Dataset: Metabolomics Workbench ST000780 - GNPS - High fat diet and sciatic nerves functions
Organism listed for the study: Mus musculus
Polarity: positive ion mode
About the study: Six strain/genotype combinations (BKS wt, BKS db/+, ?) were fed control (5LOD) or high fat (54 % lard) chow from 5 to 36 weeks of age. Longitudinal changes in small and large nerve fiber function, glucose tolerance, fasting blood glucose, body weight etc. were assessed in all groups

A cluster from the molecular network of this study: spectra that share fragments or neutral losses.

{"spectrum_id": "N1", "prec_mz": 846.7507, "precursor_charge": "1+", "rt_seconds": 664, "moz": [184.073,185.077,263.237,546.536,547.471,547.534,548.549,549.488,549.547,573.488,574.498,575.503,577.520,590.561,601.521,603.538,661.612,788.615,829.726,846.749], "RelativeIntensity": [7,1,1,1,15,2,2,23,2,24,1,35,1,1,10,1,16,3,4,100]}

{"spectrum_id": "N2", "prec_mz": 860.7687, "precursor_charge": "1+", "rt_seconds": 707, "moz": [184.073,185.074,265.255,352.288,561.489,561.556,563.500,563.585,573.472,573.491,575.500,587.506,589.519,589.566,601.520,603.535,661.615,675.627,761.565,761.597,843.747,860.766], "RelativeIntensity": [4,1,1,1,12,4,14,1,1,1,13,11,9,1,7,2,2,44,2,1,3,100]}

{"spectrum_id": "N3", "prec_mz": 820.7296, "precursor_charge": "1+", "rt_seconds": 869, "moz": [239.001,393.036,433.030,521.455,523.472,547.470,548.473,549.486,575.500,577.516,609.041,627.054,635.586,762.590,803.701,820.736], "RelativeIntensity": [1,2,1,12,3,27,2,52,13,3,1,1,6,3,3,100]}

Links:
N1 = N3 +C2H2 (26.021)
N2 = N1 +CH2 (14.018)

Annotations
N3: C51H98NO6+; most likely C51H94O6 as [M+NH4]+. No structure assigned. Class: Glycerolipids.
N1: Level 3: TG 50:3 | C53H96O6 | [M+NH4]+.
N2: Lipid: TG 51:3 (C54H98O6, [M+NH4]+).
